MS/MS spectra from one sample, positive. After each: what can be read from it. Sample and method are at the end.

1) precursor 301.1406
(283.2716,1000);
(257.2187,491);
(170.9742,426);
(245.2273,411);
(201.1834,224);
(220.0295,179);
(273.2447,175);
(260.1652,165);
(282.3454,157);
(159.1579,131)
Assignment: No annotation. RT = 807 s

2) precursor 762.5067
(621.4877,1000) C41H65O4+;
(237.2215,131) C16H29O+;
(121.1012,102) C9H13+;
(95.0854,96) C7H11+;
(184.0735,96) C5H15NO4P+;
(311.2583,93) C19H35O3+;
(135.1169,92) C10H15+;
(131.0856,86) C10H11+;
(93.0697,76) C7H9+;
(91.0540,73) C7H7+
Assignment: The ion is C43H73NO8P+. Class: Glycerophospholipids. RT = 1001 s

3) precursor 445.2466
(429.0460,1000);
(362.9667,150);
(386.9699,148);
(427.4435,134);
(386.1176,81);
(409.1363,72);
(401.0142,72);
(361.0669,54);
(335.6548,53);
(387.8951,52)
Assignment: Unknown. RT = 245 s

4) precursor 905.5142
(283.0189,1000) C6H13NaO9P+;
(645.4849,164);
(623.5033,104);
(337.2739,67) C21H37O3+;
(265.0085,43) C6H11NaO8P+;
(203.0528,25);
(663.4948,24);
(439.2231,21)
Assignment: Lipid PI 38:6 (C47H79O13P, [M+Na]+); chains and positions are not fixed. RT = 826 s

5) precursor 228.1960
(175.1482,1000) C13H19+ (loss of 2 H2O + NH3);
(210.1853,931) C13H24NO+ (loss of H2O);
(228.1956,833) C13H26NO2+ precursor;
(193.1587,633) C13H21O+ (loss of H2O + NH3);
(109.1011,576) C8H13+;
(95.0854,524) C7H11+;
(211.1694,305) C13H23O2+ (loss of NH3);
(133.1012,205) C10H13+ (loss of C3H13NO2);
(97.1008,181) C7H13+;
(151.1483,170) C11H19+ (loss of C2H7NO2)
Assignment: The ion is C13H26NO2+. Class: Fatty Acyls. RT = 201 s

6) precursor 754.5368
(613.5190,1000) C40H69O4+;
(327.2895,478) C20H39O3+;
(339.2895,377) C21H39O3+;
(184.0735,188) C5H15NO4P+;
(95.0854,139) C7H11+;
(109.1011,107) C8H13+;
(121.1012,91) C9H13+;
(203.1796,88) C15H23+;
(119.0855,79) C9H11+;
(135.1169,76) C10H15+
Assignment: The ion is C42H77NO8P+. Class: Glycerophospholipids. RT = 1181 s

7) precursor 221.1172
(221.1172,1000) C13H17O3+ precursor;
(165.0547,392) C9H9O3+ (loss of C4H8);
(179.1067,293) C11H15O2+ (loss of C2H2O);
(203.1067,24) C13H15O2+ (loss of H2O);
(193.1222,24) C12H17O2+ (loss of CO);
(137.0596,14)
Assignment: The ion is C13H17O3+. RT = 322 s

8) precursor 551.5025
(551.5038,1000) C35H67O4+ precursor;
(95.0854,291) C7H11+;
(239.2372,244) C16H31O+;
(109.1011,221) C8H13+;
(123.1169,139) C9H15+;
(97.1010,98) C7H13+;
(137.1326,76) C10H17+;
(221.2264,46) C16H29+;
(111.1168,33) C8H15+;
(151.1484,31) C11H19+
Assignment: The ion is C35H67O4+. Class: Glycerolipids. RT = 1013 s

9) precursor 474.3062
(211.1331,1000) C12H19O3+;
(229.1438,971) C12H21O4+;
(129.0547,657) C6H9O3+;
(111.0440,561) C6H7O2+;
(457.2800,366) C24H41O8+ (loss of NH3);
(439.2693,233) C24H39O7+ (loss of H2O + NH3);
(339.1807,223);
(141.0912,188) C8H13O2+;
(329.2325,175) C18H33O5+;
(147.0654,158) C6H11O4+
Assignment: The ion is C24H44NO8+. RT = 289 s

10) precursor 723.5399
(540.4754,1000);
(664.4677,422) C36H68NNaO6P+ (loss of C3H9N);
(146.9819,131) C2H5NaO4P+;
(723.5421,40) C39H77N2NaO6P+ precursor;
(518.4938,26);
(500.4826,25)
Assignment: Lipid SM 34:2;O2 (C39H77N2O6P, [M+Na]+); chains and positions are not fixed. RT = 977 s

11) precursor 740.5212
(599.5039,1000) C39H67O4+;
(313.2741,811) C19H37O3+;
(203.1795,146) C15H23+;
(95.0854,102) C7H11+;
(239.2373,91) C16H31O+;
(119.0855,83) C9H11+;
(184.0734,79) C5H15NO4P+;
(330.2795,77) C22H36NO+;
(109.1011,71) C8H13+;
(133.1012,65) C10H13+
Assignment: The ion is C41H75NO8P+. Class: Glycerophospholipids. RT = 1141 s

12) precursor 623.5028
(337.2740,1000) C21H37O3+;
(623.5032,630) C41H67O4+ precursor;
(95.0854,565) C7H11+;
(119.0855,372) C9H11+;
(133.1012,333) C10H13+;
(203.1795,305) C15H23+;
(109.1011,274) C8H13+;
(121.1012,273) C9H13+;
(91.0540,264) C7H7+;
(105.0697,245) C8H9+
Assignment: C41H67O4+; most likely C41H68O5 as [M+H-H2O]+. No structure assigned. Class: Glycerolipids. RT = 812 s

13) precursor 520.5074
(264.2685,1000) C18H34N+;
(282.2792,207) C18H36NO+;
(252.2690,132) C17H34N+;
(236.2374,25);
(256.2639,21)
Assignment: Fragments are those of a ceramide. Mass fits Cer 18:1;O2/16:0, C34H67NO3, as [M+H-H2O]+. RT = 1239 s

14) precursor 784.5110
(599.5038,1000) C39H67O4+;
(313.2741,949) C19H37O3+;
(207.9984,184);
(203.1795,178) C15H23+;
(95.0853,129) C7H11+;
(119.0855,102) C9H11+;
(239.2373,100) C16H31O+;
(109.1011,85) C8H13+;
(91.0540,78) C7H7+;
(367.2847,78) C22H39O4+
Assignment: [M+H]+ of PS 36:4, C42H74NO10P (rule-based lipid annotation). RT = 926 s

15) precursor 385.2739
(385.2741,1000) C25H37O3+ precursor;
(93.0697,411) C7H9+;
(91.0540,361) C7H7+;
(119.0856,330) C9H11+;
(105.0698,299) C8H9+;
(131.0857,289) C10H11+;
(133.1013,279) C10H13+;
(95.0854,274) C7H11+;
(107.0855,258) C8H11+;
(145.1013,249) C11H13+
Assignment: The ion is C25H37O3+. RT = 778 s

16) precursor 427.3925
(427.3937,1000) C30H51O+ precursor;
(409.3832,854) C30H49+ (loss of H2O);
(109.1011,155) C8H13+;
(179.1432,149) C12H19O+;
(215.1797,142) C16H23+;
(229.1953,136) C17H25+;
(123.1169,123) C9H15+;
(149.1327,122) C11H17+;
(95.0854,114) C7H11+;
(137.1327,112) C10H17+
Assignment: C30H51O+; most likely C30H50O as [M+H]+. No structure assigned. Class: Prenol lipids. RT = 1151 s.
Structure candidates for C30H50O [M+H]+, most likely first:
  obtusifoliol, C=C(CCC(C)C1CCC2(C)C3=C(CCC12C)C1(C)CCC(O)C(C)C1CC3)C(C)C 0.12
  cycloartenol, CC(C)=CCCC(C)C1CCC2(C)C3CCC4C(C)(C)C(O)CCC45CC35CCC12C 0.07
  lanosterol, CC(C)=CCCC(C)C1CCC2(C)C3=C(CCC12C)C1(C)CCC(O)C(C)(C)C1CC3 0.06
  Citrostadienol, CC=C(CCC(C)C1CCC2C3=CCC4C(C)C(O)CCC4(C)C3CCC21C)C(C)C 0.06
  C=C(CCC=C(C)CCC=C(C)C)C1CCC2C1(C)CCC1C(C)(C)C(O)CCC12C 0.04
  other 0.65

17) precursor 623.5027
(623.5039,1000) C41H67O4+ precursor;
(95.0854,493) C7H11+;
(91.0541,357) C7H7+;
(131.0857,344) C10H11+;
(109.1012,325) C8H13+;
(119.0856,320) C9H11+;
(93.0697,285) C7H9+;
(105.0698,272) C8H9+;
(117.0700,268) C9H9+;
(145.1014,237) C11H13+
Assignment: C41H67O4+; most likely C41H68O5 as [M+H-H2O]+. No structure assigned. Class: Glycerolipids. RT = 864 s

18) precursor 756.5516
(184.0729,1000) C5H15NO4P+;
(696.4975,119) C39H71NO7P+ (loss of C3H8O);
(697.5757,113)
Assignment: PC 34:3, C42H78NO8P, [M+H]+; phosphatidylcholine by its class-specific fragments. RT = 1095 s

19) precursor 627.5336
(341.3054,1000) C21H41O3+;
(627.5352,422) C41H71O4+ precursor;
(95.0854,290) C7H11+;
(119.0855,249) C9H11+;
(203.1795,203) C15H23+;
(91.0540,193) C7H7+;
(109.1011,192) C8H13+;
(133.1012,180) C10H13+;
(105.0698,155) C8H9+;
(93.0697,124) C7H9+
Assignment: The ion is C41H71O4+. Class: Glycerolipids. RT = 1031 s

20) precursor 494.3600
(322.3466,1000) C22H44N+;
(340.3573,336) C22H46NO+;
(476.3494,113) C25H51NO5P+ (loss of H2O);
(494.3602,107) C25H53NO6P+ precursor;
(420.3239,103) C22H47NO4P+ (loss of C3H6O2);
(155.0105,43) C3H8O5P+
Assignment: Lipid LPE O-20:1 (C25H52NO6P, [M+H]+); chains and positions are not fixed. RT = 740 s

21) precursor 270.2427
(175.1482,1000) C13H19+ (loss of C3H13NO2);
(193.1587,918) C13H21O+ (loss of C3H11NO);
(228.1957,634) C13H26NO2+ (loss of C3H6);
(211.1693,547) C13H23O2+ (loss of C3H9N);
(109.1012,371) C8H13+;
(95.0853,325) C7H11+;
(151.1480,155) C11H19+;
(97.1009,106) C7H13+;
(133.1014,105) C10H13+;
(229.1800,75)
Assignment: The ion is C16H32NO2+. RT = 591 s

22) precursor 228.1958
(175.1483,1000) C13H19+ (loss of 2 H2O + NH3);
(193.1588,637) C13H21O+ (loss of H2O + NH3);
(228.1960,592) C13H26NO2+ precursor;
(210.1854,583) C13H24NO+ (loss of H2O);
(95.0854,485) C7H11+;
(109.1012,462) C8H13+;
(211.1694,299) C13H23O2+ (loss of NH3);
(97.1010,181) C7H13+;
(133.1013,168) C10H13+ (loss of C3H13NO2);
(151.1483,143) C11H19+ (loss of C2H7NO2)
Assignment: The ion is C13H26NO2+. Class: Fatty Acyls. RT = 614 s

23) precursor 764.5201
(623.5037,1000) C41H67O4+;
(95.0853,133) C7H11+;
(313.2741,124) C19H37O3+;
(131.0857,105) C10H11+;
(91.0540,99) C7H7+;
(109.1011,93) C8H13+;
(119.0855,91) C9H11+;
(354.2796,78) C24H36NO+;
(93.0697,78) C7H9+;
(239.2371,77) C16H31O+
Assignment: phosphatidylethanolamine; PE 38:6; C43H74NO8P; [M+H]+. RT = 1113 s

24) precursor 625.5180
(625.5184,1000) C41H69O4+ precursor;
(95.0853,197) C7H11+;
(119.0854,157) C9H11+;
(109.1010,132) C8H13+;
(91.0539,122) C7H7+;
(203.1795,120) C15H23+;
(339.2890,112) C21H39O3+;
(133.1011,109) C10H13+;
(105.0697,107) C8H9+;
(93.0696,102) C7H9+
Assignment: C41H69O4+; most likely C41H70O5 as [M+H-H2O]+. No structure assigned. Class: Glycerolipids. RT = 959 s

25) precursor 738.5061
(597.4877,1000) C39H65O4+;
(311.2582,780) C19H35O3+;
(203.1795,146) C15H23+;
(237.2215,121) C16H29O+;
(121.1012,94) C9H13+;
(119.0855,85) C9H11+;
(95.0854,85) C7H11+;
(133.1012,78) C10H13+;
(330.2796,77) C22H36NO+;
(135.1169,76) C10H15+
Assignment: The ion is C41H73NO8P+. Class: Glycerophospholipids. RT = 1033 s

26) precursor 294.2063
(221.1172,1000) C13H17O3+ (loss of C4H11N);
(203.1066,437);
(161.0961,159) C11H13O+;
(294.2068,51) C17H28NO3+ precursor;
(175.1116,49) C12H15O+;
(165.0553,35);
(277.1810,31);
(277.2165,24);
(140.1444,22)
Assignment: The ion is C17H28NO3+. Class: Benzene and substituted derivatives. RT = 317 s

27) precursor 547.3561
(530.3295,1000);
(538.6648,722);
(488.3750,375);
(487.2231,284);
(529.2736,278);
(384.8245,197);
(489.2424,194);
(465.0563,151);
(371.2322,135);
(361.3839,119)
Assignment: Unassigned. RT = 319 s

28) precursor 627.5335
(339.2893,1000) C21H39O3+;
(95.0853,477) C7H11+;
(627.5344,423) C41H71O4+ precursor;
(121.1012,417) C9H13+;
(135.1169,374) C10H15+;
(93.0697,365) C7H9+;
(109.1011,319) C8H13+;
(107.0854,290) C8H11+;
(97.1010,203) C7H13+;
(205.1951,189) C15H25+
Assignment: C41H71O4+; most likely C41H72O5 as [M+H-H2O]+. No structure assigned. Class: Glycerolipids. RT = 995 s

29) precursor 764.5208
(623.5037,1000) C41H67O4+;
(337.2740,721) C21H37O3+;
(184.0734,456) C5H15NO4P+;
(95.0854,150) C7H11+;
(203.1795,146) C15H23+;
(119.0854,108) C9H11+;
(133.1012,100) C10H13+;
(330.2795,98) C22H36NO+;
(109.1011,77) C8H13+;
(91.0539,74) C7H7+
Assignment: The ion is C43H75NO8P+. Class: Glycerophospholipids. RT = 1067 s

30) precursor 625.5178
(339.2892,1000) C21H39O3+;
(625.5185,524) C41H69O4+ precursor;
(95.0853,473) C7H11+;
(121.1011,307) C9H13+;
(109.1011,296) C8H13+;
(119.0854,283) C9H11+;
(203.1795,246) C15H23+;
(133.1011,234) C10H13+;
(135.1168,223) C10H15+;
(91.0540,223) C7H7+
Assignment: C41H69O4+; most likely C41H70O5 as [M+H-H2O]+. No structure assigned. Class: Glycerolipids. RT = 897 s

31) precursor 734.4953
(549.4872,1000) C35H65O4+;
(184.0733,174);
(313.2738,154) C19H37O3+;
(219.2104,65) C16H27+;
(239.2367,63) C16H31O+;
(324.2532,63) C19H34NO3+;
(237.2210,60) C16H29O+;
(311.2590,58) C19H35O3+;
(121.1014,57) C9H13+;
(135.1169,54) C10H15+
Assignment: Fragments are those of a phosphatidylserine. Mass fits PS 32:1, C38H72NO10P, as [M+H]+. RT = 920 s

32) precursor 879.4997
(283.0190,1000) C6H13NaO9P+;
(619.4698,132);
(597.4875,106);
(311.2581,80) C19H35O3+;
(286.9902,51);
(265.0087,39);
(879.4948,36) C45H77NaO13P+ precursor;
(203.0527,24);
(495.2468,24);
(375.2894,22)
Assignment: Lipid PI 36:5 (C45H77O13P, [M+Na]+); chains and positions are not fixed. RT = 796 s

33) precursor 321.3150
(321.3152,1000) C22H41O+ precursor;
(303.3050,197) C22H39+ (loss of H2O);
(97.1011,103) C7H13+;
(95.0854,78) C7H11+;
(109.1012,75) C8H13+;
(111.1168,69) C8H15+;
(135.1170,53) C10H15+;
(123.1169,51) C9H15+;
(149.1326,43) C11H17+;
(121.1013,35) C9H13+
Assignment: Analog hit: Lactobacillic acid | CCCCCCC1CC1CCCCCCCCCC(=O)O | [M+H-H2O]+ | delta +42.0470 | +C3H6. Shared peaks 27, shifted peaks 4. Ion formula C22H41O+. RT = 830 s

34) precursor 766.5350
(184.0735,1000) C5H15NO4P+;
(625.5190,984) C41H69O4+;
(341.3054,696) C21H41O3+;
(95.0854,138) C7H11+;
(131.0856,101) C10H11+;
(339.2893,100) C21H39O3+;
(119.0856,99) C9H11+;
(264.2686,94) C18H34N+;
(109.1012,88) C8H13+;
(91.0540,78) C7H7+
Assignment: The ion is C43H77NO8P+. Class: Glycerophospholipids. RT = 1186 s

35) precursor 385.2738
(385.2744,1000) C25H37O3+ precursor;
(93.0697,445) C7H9+;
(119.0856,378) C9H11+;
(91.0541,367) C7H7+;
(131.0857,334) C10H11+;
(105.0698,321) C8H9+;
(107.0855,265) C8H11+;
(95.0854,264) C7H11+;
(133.1013,263) C10H13+;
(145.1014,249) C11H13+
Assignment: The ion is C25H37O3+. RT = 704 s

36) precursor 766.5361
(625.5184,1000) C41H69O4+;
(339.2892,699) C21H39O3+;
(203.1794,132) C15H23+;
(95.0853,119) C7H11+;
(265.2527,110) C18H33O+;
(119.0854,86) C9H11+;
(330.2792,79) C22H36NO+;
(121.1012,76) C9H13+;
(109.1011,75) C8H13+;
(133.1012,70) C10H13+
Assignment: phosphatidylethanolamine; PE 38:5; C43H76NO8P; [M+H]+. RT = 1148 s

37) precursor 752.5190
(569.4542,1000);
(146.9819,778) C2H5NaO4P+;
(693.4470,589) C37H67NaO8P+ (loss of C3H9N);
(547.4726,394) C35H63O4+;
(752.5196,328) C40H76NNaO8P+ precursor;
(184.0735,77);
(439.2224,48) C21H37NaO6P+;
(237.2219,21)
Assignment: C40H76NNaO8P+; most likely C40H76NO8P as [M+Na]+. No structure assigned. Class: Glycerophospholipids. RT = 988 s

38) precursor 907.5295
(283.0191,1000) C6H13NaO9P+;
(647.5010,153);
(625.5191,112) C41H69O4+;
(339.2896,82) C21H39O3+;
(265.0089,43) C6H11NaO8P+;
(441.2378,24);
(665.5121,23);
(203.0529,21)
Assignment: C47H81NaO13P+; most likely C47H81O13P as [M+Na]+. No structure assigned. Class: Glycerophospholipids. RT = 906 s

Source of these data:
Source: Homo sapiens
Mass spectrometer: LTQ Orbitrap Velos
This injection: material: cultured cells (lipid extract); strain: Huh7 cell line; time: 48 h post infection; treatment: Zika virus infection; method: positive ion mode lipidomics, LC-MS/MS
Study: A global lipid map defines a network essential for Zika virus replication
